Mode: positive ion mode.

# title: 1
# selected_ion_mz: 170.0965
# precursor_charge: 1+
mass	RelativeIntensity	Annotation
170.0963	1.00	C12H12N+ precursor
93.0576	0.23	C6H7N+•
92.0498	0.17	C6H6N+ loss of C6H6
153.0699	0.02	C12H9+ loss of NH3
71.0311	0.01
65.0392	0.01	C5H5+
74.9418	0.01
Interpretation: The ion is C12H12N+. Likely class: Benzene and substituted derivatives. tR 8.7 min.

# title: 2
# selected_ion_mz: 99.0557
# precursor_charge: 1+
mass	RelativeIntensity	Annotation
99.0556	1.00	C4H7N2O+ precursor
57.0455	0.28	C2H5N2+ loss of C2H2O
58.0661	0.07
60.9116	0.06
Interpretation: C4H7N2O+; most likely C4H6N2O as [M+H]+. No structure assigned. tR 8.7 min.
Candidates for C4H6N2O [M+H]+, with the chance of each: 0.08 N-(2-aminoethynyl)acetamide, CC(=O)NC#CN | 0.06 7-oxa-2,4-diazabicyclo[4.1.0]hept-3-ene, C1=NCC2OC2N1 | 0.86 none of these

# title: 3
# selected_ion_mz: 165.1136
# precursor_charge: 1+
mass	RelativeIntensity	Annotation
165.1135	1.00	C8H13N4+ precursor
148.0868	0.97	C8H10N3+ loss of NH3
83.0608	0.83	C4H7N2+ loss of C4H6N2
107.0606	0.77	C6H7N2+ loss of C2H6N2
124.0870	0.44	C6H10N3+ loss of C2H3N
66.0345	0.23	C4H4N+ loss of C4H9N3
59.0611	0.15	C2H7N2+
123.0924	0.02
95.0858	0.02
147.0437	0.02
82.0403	0.02
Interpretation: The ion is C8H13N4+. tR 8.8 min.

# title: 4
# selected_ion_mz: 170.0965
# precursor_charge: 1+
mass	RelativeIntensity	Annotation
170.0962	1.00	C12H12N+ precursor
93.0577	0.23	C6H7N+•
92.0498	0.17	C6H6N+ loss of C6H6
153.0698	0.02	C12H9+ loss of NH3
65.0392	0.01	C5H5+
71.9080	0.01
152.0633	0.01
Interpretation: The ion is C12H12N+. Likely class: Benzene and substituted derivatives. tR 8.9 min.

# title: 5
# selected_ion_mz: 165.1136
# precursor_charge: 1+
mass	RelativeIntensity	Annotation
165.1135	1.00	C8H13N4+ precursor
83.0608	0.97	C4H7N2+ loss of C4H6N2
148.0868	0.93	C8H10N3+ loss of NH3
107.0606	0.82	C6H7N2+ loss of C2H6N2
124.0869	0.45	C6H10N3+ loss of C2H3N
66.0344	0.19	C4H4N+ loss of C4H9N3
59.0610	0.16	C2H7N2+
70.9002	0.04
81.0704	0.02
123.0917	0.02
91.0545	0.02
109.1018	0.02
Interpretation: The ion is C8H13N4+. tR 9.0 min.

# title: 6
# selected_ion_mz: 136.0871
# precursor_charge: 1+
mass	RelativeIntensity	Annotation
136.0866	1.00	C7H10N3+ precursor
109.0764	0.69	C6H9N2+ loss of HCN
91.0547	0.32
95.0607	0.20	C5H7N2+ loss of C2H3N
96.0685	0.09
59.0133	0.06
121.0888	0.06
68.0502	0.06	C4H6N+ loss of C3H4N2
Interpretation: The ion is C7H10N3+. tR 9.0 min.

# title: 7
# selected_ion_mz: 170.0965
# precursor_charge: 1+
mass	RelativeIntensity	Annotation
170.0962	1.00	C12H12N+ precursor
93.0576	0.25	C6H7N+•
92.0498	0.19	C6H6N+ loss of C6H6
153.0699	0.01
65.0393	0.01
Interpretation: The ion is C12H12N+. Likely class: Benzene and substituted derivatives. tR 9.0 min.

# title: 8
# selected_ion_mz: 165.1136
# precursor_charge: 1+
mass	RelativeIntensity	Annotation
165.1136	1.00	C8H13N4+ precursor
83.0608	0.88	C4H7N2+ loss of C4H6N2
148.0868	0.84	C8H10N3+ loss of NH3
107.0607	0.62	C6H7N2+ loss of C2H6N2
124.0870	0.42	C6H10N3+ loss of C2H3N
59.0611	0.17	C2H7N2+
66.0345	0.14	C4H4N+ loss of C4H9N3
147.0441	0.08
91.0546	0.03
123.0919	0.03
119.0492	0.03
95.0858	0.02
63.0695	0.02
113.9853	0.02
Interpretation: The ion is C8H13N4+. tR 9.1 min.

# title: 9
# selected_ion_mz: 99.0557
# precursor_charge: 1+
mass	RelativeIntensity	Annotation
99.0556	1.00	C4H7N2O+ precursor
56.0502	0.31	C3H6N+ loss of HNCO
82.0656	0.25
58.0658	0.13
72.0450	0.11	C3H6NO+ loss of HCN
58.0293	0.09	C2H4NO+ loss of C2H3N
57.0454	0.06	C2H5N2+ loss of C2H2O
81.0453	0.05	C4H5N2+ loss of H2O
71.0609	0.04	C3H7N2+ loss of CO
71.0497	0.02
Interpretation: C4H7N2O+; most likely C4H6N2O as [M+H]+. No structure assigned. tR 9.2 min.

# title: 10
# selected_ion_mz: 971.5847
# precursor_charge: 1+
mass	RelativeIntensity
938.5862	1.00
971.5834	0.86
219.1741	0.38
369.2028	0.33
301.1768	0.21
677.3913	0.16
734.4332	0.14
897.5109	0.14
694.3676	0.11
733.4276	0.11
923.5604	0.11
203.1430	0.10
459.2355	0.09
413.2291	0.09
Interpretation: No annotation. tR 9.2 min.

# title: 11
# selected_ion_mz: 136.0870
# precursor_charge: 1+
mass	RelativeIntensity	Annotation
136.0869	1.00	C7H10N3+ precursor
109.0762	0.41	C6H9N2+ loss of HCN
91.0546	0.25
95.0607	0.21	C5H7N2+ loss of C2H3N
96.0685	0.08
68.0500	0.07	C4H6N+ loss of C3H4N2
109.0108	0.07
118.0654	0.05
121.0882	0.05
127.0500	0.03
Interpretation: The ion is C7H10N3+. tR 9.2 min.

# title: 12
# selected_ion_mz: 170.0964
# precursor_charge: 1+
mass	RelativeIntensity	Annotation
170.0963	1.00	C12H12N+ precursor
93.0576	0.24	C6H7N+•
92.0498	0.17	C6H6N+ loss of C6H6
153.0697	0.02	C12H9+ loss of NH3
65.0392	0.01	C5H5+
133.0759	0.01
69.0705	0.01
Interpretation: The ion is C12H12N+. Likely class: Benzene and substituted derivatives. tR 9.2 min.

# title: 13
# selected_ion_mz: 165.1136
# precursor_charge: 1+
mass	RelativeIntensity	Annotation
165.1136	1.00	C8H13N4+ precursor
83.0609	0.99	C4H7N2+ loss of C4H6N2
148.0867	0.80	C8H10N3+ loss of NH3
107.0606	0.65	C6H7N2+ loss of C2H6N2
124.0870	0.59	C6H10N3+ loss of C2H3N
66.0345	0.16	C4H4N+ loss of C4H9N3
59.0611	0.15	C2H7N2+
122.0717	0.10	C6H8N3+ loss of C2H5N
123.0918	0.08	C7H11N2+ loss of CH2N2
123.0668	0.06	C5H7N4+ loss of C3H6
83.0245	0.03
97.0765	0.03
56.0502	0.03
123.0795	0.02
Interpretation: The ion is C8H13N4+. tR 9.3 min.

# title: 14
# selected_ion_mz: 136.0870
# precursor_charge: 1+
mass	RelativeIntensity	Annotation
136.0866	1.00	C7H10N3+ precursor
109.0763	0.57	C6H9N2+ loss of HCN
95.0606	0.22	C5H7N2+ loss of C2H3N
96.0683	0.18
68.0500	0.14	C4H6N+ loss of C3H4N2
91.0546	0.13
109.0109	0.11
121.0882	0.05
119.0608	0.04	C7H7N2+ loss of NH3
54.0346	0.04	C3H4N+ loss of C4H6N2
82.0659	0.03	C5H8N+ loss of C2H2N2
93.0454	0.03	C5H5N2+ loss of C2H5N
76.9683	0.03
118.0654	0.03
Interpretation: The ion is C7H10N3+. tR 9.4 min.

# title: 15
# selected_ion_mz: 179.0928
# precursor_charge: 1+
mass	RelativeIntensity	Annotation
137.0821	1.00	C6H9N4+ loss of C2H2O
179.0927	0.34	C8H11N4O+ precursor
95.0606	0.27	C5H7N2+ loss of C3H4N2O
68.0501	0.11	C4H6N+
164.0402	0.07
97.0401	0.06	C4H5N2O+ loss of C4H6N2
155.9747	0.06
138.1022	0.05
136.0869	0.05	C7H10N3+ loss of HNCO
162.1025	0.04
96.0561	0.04
97.0761	0.03
102.9481	0.03
121.0764	0.03
Interpretation: The ion is C8H11N4O+. tR 9.4 min.

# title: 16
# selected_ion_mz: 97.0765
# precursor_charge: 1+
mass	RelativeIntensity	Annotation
97.0764	1.00	C5H9N2+ precursor
56.0502	0.20	C3H6N+ loss of C2H3N
70.0657	0.12	C4H8N+ loss of HCN
80.0499	0.04	C5H6N+ loss of NH3
82.0531	0.02
69.0453	0.02	C3H5N2+ loss of C2H4
68.0500	0.02	C4H6N+ loss of CH3N
57.0580	0.01
54.0346	0.01	C3H4N+ loss of C2H5N
Interpretation: The ion is C5H9N2+. tR 9.4 min.

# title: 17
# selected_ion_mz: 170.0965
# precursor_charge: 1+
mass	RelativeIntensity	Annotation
170.0963	1.00	C12H12N+ precursor
93.0576	0.26	C6H7N+•
92.0498	0.17	C6H6N+ loss of C6H6
98.0716	0.02
153.0698	0.01	C12H9+ loss of NH3
124.0868	0.01
133.0758	0.01
65.0391	0.01
Interpretation: The ion is C12H12N+. Likely class: Benzene and substituted derivatives. tR 9.4 min.

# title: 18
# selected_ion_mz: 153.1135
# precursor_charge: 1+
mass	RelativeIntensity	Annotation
153.1132	1.00	C7H13N4+ precursor
112.0870	0.96	C5H10N3+ loss of C2H3N
112.0181	0.51
89.0023	0.36
110.0715	0.34	C5H8N3+ loss of C2H5N
70.0657	0.33	C4H8N+ loss of C3H5N3
111.0917	0.31	C6H11N2+ loss of CH2N2
136.0870	0.24	C7H10N3+ loss of NH3
95.0607	0.22	C5H7N2+ loss of C2H6N2
98.0076	0.21
85.0763	0.18	C4H9N2+ loss of C3H4N2
111.0795	0.17
111.0666	0.15	C4H7N4+ loss of C3H6
117.9595	0.12
Interpretation: The ion is C7H13N4+. tR 9.4 min.

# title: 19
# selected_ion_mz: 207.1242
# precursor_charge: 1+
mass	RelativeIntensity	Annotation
165.1133	1.00	C8H13N4+ loss of C2H2O
115.9643	0.60
207.1239	0.49	C10H15N4O+ precursor
83.0608	0.44	C4H7N2+
124.0872	0.42	C6H10N3+ loss of C4H5NO
148.0865	0.40	C8H10N3+ loss of C2H5NO
166.0972	0.22	C8H12N3O+ loss of C2H3N
133.9749	0.11
116.9721	0.07
73.0652	0.07	C4H9O+
156.9906	0.07
190.0979	0.06	C10H12N3O+ loss of NH3
66.0344	0.06	C4H4N+
184.0012	0.04
Interpretation: The ion is C10H15N4O+. tR 9.4 min.

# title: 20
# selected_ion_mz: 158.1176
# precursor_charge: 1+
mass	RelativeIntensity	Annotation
112.1123	1.00	C7H14N+ loss of CH2O2
86.0969	0.98	C5H12N+ loss of C3H4O2
102.0917	0.63	C5H12NO+ loss of C3H4O
87.0556	0.62
158.1173	0.51	C8H16NO2+ precursor
56.0502	0.42	C3H6N+
69.0705	0.33	C5H9+ loss of C3H7NO2
57.0706	0.29	C4H9+
70.0657	0.21	C4H8N+ loss of C4H8O2
102.0553	0.21	C4H8NO2+ loss of C4H8
100.0762	0.08	C5H10NO+ loss of C3H6O
58.0659	0.08	C3H8N+
143.0731	0.06
59.0612	0.06
Interpretation: C8H16NO2+; most likely C8H15NO2 as [M+H]+. No structure assigned. tR 9.4 min.

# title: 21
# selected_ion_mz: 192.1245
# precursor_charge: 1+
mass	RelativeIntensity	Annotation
192.1240	1.00	C9H14N5+ precursor
151.0976	0.36	C7H11N4+ loss of C2H3N
105.0701	0.33
133.0651	0.31
110.0713	0.29	C5H8N3+ loss of C4H6N2
109.0765	0.14	C6H9N2+ loss of C3H5N3
150.1027	0.13	C8H12N3+ loss of CH2N2
149.0820	0.13	C7H9N4+ loss of C2H5N
111.0795	0.12
134.0711	0.09
146.0957	0.09
112.0869	0.08	C5H10N3+ loss of C4H4N2
133.0760	0.08	C8H9N2+ loss of CH5N3
122.0715	0.07	C6H8N3+ loss of C3H6N2
Interpretation: The ion is C9H14N5+. tR 9.5 min.

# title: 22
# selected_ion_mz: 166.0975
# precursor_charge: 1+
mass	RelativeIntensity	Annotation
124.0869	1.00	C6H10N3+ loss of C2H2O
166.0972	0.34	C8H12N3O+ precursor
125.0822	0.12
84.0448	0.08	C4H6NO+ loss of C4H6N2
83.0608	0.07	C4H7N2+ loss of C4H5NO
125.0711	0.06	C6H9N2O+ loss of C2H3N
148.0865	0.04
149.0706	0.03
107.0603	0.03
120.0809	0.03
149.0821	0.02
Interpretation: C8H12N3O+; most likely C8H11N3O as [M+H]+. No structure assigned. tR 9.5 min.
Candidates for C8H11N3O [M+H]+, with the chance of each: 0.09 N-(2,5-dimethylpyrimidin-4-yl)acetamide, CC(=O)Nc1nc(C)ncc1C (in silico) | 0.04 CC(=O)Nc1cnc(C)nc1C (in silico) | 0.04 CC(=O)Nc1nc(C)cnc1C (in silico) | 0.83 none of these

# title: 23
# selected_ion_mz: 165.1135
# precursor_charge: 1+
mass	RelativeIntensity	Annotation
165.1134	1.00	C8H13N4+ precursor
83.0608	0.95	C4H7N2+ loss of C4H6N2
148.0867	0.69	C8H10N3+ loss of NH3
124.0869	0.56	C6H10N3+ loss of C2H3N
107.0606	0.49	C6H7N2+ loss of C2H6N2
122.0712	0.16	C6H8N3+ loss of C2H5N
59.0610	0.14	C2H7N2+
66.0343	0.14	C4H4N+ loss of C4H9N3
83.0244	0.11
147.0435	0.10
123.0918	0.08	C7H11N2+ loss of CH2N2
56.0502	0.07	C3H6N+
123.0666	0.07	C5H7N4+ loss of C3H6
97.0763	0.06	C5H9N2+ loss of C3H4N2
Interpretation: The ion is C8H13N4+. tR 9.5 min.

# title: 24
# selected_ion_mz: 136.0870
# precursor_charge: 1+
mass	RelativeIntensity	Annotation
136.0867	1.00	C7H10N3+ precursor
109.0762	0.45	C6H9N2+ loss of HCN
96.0685	0.27
95.0607	0.25	C5H7N2+ loss of C2H3N
68.0501	0.17	C4H6N+ loss of C3H4N2
109.0110	0.07
54.0345	0.06	C3H4N+ loss of C4H6N2
91.0545	0.05
119.0605	0.05	C7H7N2+ loss of NH3
70.8804	0.05
93.0451	0.03	C5H5N2+ loss of C2H5N
94.0652	0.02	C6H8N+ loss of CH2N2
121.0885	0.02
118.0655	0.02
Interpretation: The ion is C7H10N3+. tR 9.5 min.

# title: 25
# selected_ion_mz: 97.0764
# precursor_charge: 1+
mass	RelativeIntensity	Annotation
97.0763	1.00	C5H9N2+ precursor
56.0502	0.22	C3H6N+ loss of C2H3N
70.0657	0.14	C4H8N+ loss of HCN
80.0499	0.06	C5H6N+ loss of NH3
82.0530	0.03
54.0345	0.02	C3H4N+ loss of C2H5N
69.0453	0.02	C3H5N2+ loss of C2H4
68.0500	0.02	C4H6N+ loss of CH3N
57.0580	0.01
Interpretation: The ion is C5H9N2+. tR 9.6 min.

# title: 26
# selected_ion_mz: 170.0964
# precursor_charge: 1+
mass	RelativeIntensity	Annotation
170.0962	1.00	C12H12N+ precursor
93.0576	0.24	C6H7N+•
92.0498	0.17	C6H6N+ loss of C6H6
98.0716	0.02
124.0870	0.01
153.0699	0.01	C12H9+ loss of NH3
65.0392	0.01	C5H5+
59.0610	0.01
133.0759	0.01
Interpretation: The ion is C12H12N+. Likely class: Benzene and substituted derivatives. tR 9.6 min.

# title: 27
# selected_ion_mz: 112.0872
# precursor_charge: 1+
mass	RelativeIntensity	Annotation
112.0871	1.00	C5H10N3+ precursor
70.0657	0.18	C4H8N+ loss of CH2N2
89.0023	0.16
98.0075	0.12
71.0609	0.11	C3H7N2+ loss of C2H3N
85.0764	0.09	C4H9N2+ loss of HCN
95.0607	0.07	C5H7N2+ loss of NH3
68.0500	0.03	C4H6N+ loss of CH4N2
97.0637	0.02
54.0345	0.02	C3H4N+ loss of C2H6N2
71.0690	0.02
101.0114	0.02
85.0401	0.01
84.0561	0.01	C3H6N3+ loss of C2H4
Interpretation: The ion is C5H10N3+. tR 9.6 min.

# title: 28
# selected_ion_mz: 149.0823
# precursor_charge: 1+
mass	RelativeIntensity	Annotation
149.0818	1.00	C7H9N4+ precursor
122.0713	0.22	C6H8N3+ loss of HCN
67.0297	0.19	C3H3N2+ loss of C4H6N2
108.0562	0.10	C5H6N3+ loss of C2H3N
81.0452	0.09	C4H5N2+ loss of C3H4N2
108.0686	0.08	C6H8N2+•
107.0608	0.07	C6H7N2+ loss of CH2N2
106.0399	0.05	C5H4N3+ loss of C2H5N
140.0813	0.04
105.0334	0.04	C5H3N3+•
79.0296	0.04	C4H3N2+ loss of C3H6N2
121.0284	0.03
68.0501	0.02	C4H6N+ loss of C3H3N3
109.0638	0.02
Interpretation: The ion is C7H9N4+. tR 9.6 min.

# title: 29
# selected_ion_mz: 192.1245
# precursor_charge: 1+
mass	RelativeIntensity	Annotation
192.1245	1.00	C9H14N5+ precursor
151.0978	0.50	C7H11N4+ loss of C2H3N
110.0715	0.49	C5H8N3+ loss of C4H6N2
150.1025	0.38	C8H12N3+ loss of CH2N2
133.0651	0.35
175.0979	0.31	C9H11N4+ loss of NH3
124.0869	0.30	C6H10N3+ loss of C3H4N2
119.0495	0.27
111.0794	0.27
149.0828	0.26	C7H9N4+ loss of C2H5N
134.0711	0.24	C7H8N3+ loss of C2H6N2
109.0764	0.15	C6H9N2+ loss of C3H5N3
112.0871	0.15	C5H10N3+ loss of C4H4N2
83.0608	0.15	C4H7N2+
Interpretation: The ion is C9H14N5+. tR 9.6 min.

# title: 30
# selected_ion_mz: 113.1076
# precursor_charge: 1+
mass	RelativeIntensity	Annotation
83.0608	1.00	C4H7N2+ loss of C2H6
54.0346	0.15	C3H4N+ loss of C3H9N
86.0605	0.10
95.0608	0.09
70.0657	0.06	C4H8N+ loss of C2H5N
96.0811	0.06	C6H10N+ loss of NH3
113.1074	0.06	C6H13N2+ precursor
60.0451	0.04
68.0501	0.03
58.0658	0.03
69.0341	0.02
70.0293	0.02
Interpretation: The ion is C6H13N2+. tR 9.7 min.

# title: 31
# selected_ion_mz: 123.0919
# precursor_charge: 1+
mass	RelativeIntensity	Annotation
123.0917	1.00	C7H11N2+ precursor
82.0530	0.26
82.0656	0.07	C5H8N+ loss of C2H3N
81.0452	0.03	C4H5N2+ loss of C3H6
96.0639	0.02
80.0501	0.02	C5H6N+ loss of C2H5N
54.0345	0.01
79.0549	0.01
108.0682	0.01
95.0608	0.01
68.0500	0.01
83.0608	0.01
96.0447	0.01
96.0561	0.01
Interpretation: The ion is C7H11N2+. tR 9.7 min.

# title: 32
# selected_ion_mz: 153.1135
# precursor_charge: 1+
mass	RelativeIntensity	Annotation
153.1133	1.00	C7H13N4+ precursor
112.0871	0.83	C5H10N3+ loss of C2H3N
110.0715	0.38	C5H8N3+ loss of C2H5N
70.0657	0.26	C4H8N+ loss of C3H5N3
111.0917	0.23	C6H11N2+ loss of CH2N2
136.0869	0.23	C7H10N3+ loss of NH3
95.0607	0.21	C5H7N2+ loss of C2H6N2
111.0796	0.19
85.0765	0.16	C4H9N2+ loss of C3H4N2
126.1026	0.10	C6H12N3+ loss of HCN
68.0500	0.09	C4H6N+ loss of C3H7N3
69.0453	0.08	C3H5N2+ loss of C4H8N2
71.0610	0.08	C3H7N2+ loss of C4H6N2
112.0182	0.07
Interpretation: The ion is C7H13N4+. tR 9.7 min.

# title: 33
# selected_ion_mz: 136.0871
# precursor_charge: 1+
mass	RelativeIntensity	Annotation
136.0869	1.00	C7H10N3+ precursor
109.0763	0.43	C6H9N2+ loss of HCN
95.0608	0.29	C5H7N2+ loss of C2H3N
96.0686	0.24
68.0501	0.16	C4H6N+ loss of C3H4N2
54.0346	0.06	C3H4N+ loss of C4H6N2
119.0605	0.05	C7H7N2+ loss of NH3
109.0110	0.05
91.0546	0.03
108.0558	0.02	C5H6N3+ loss of C2H4
93.0450	0.02
94.0654	0.02
83.0608	0.02
56.0502	0.01
Interpretation: The ion is C7H10N3+. tR 9.7 min.

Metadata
MS platform: Q Exactive Plus
Sample: setting: city: Oklahoma City; method: C18 reverse phase, positive mode, Q Exactive Plus; material: backyard soil; extract: methanol/dichloromethane/ethyl acetate/acetonitrile 1:1:1:1; state: OK
Study: Universtiy of Oklahoma USA soils 2019
Tags: soil, citizen science
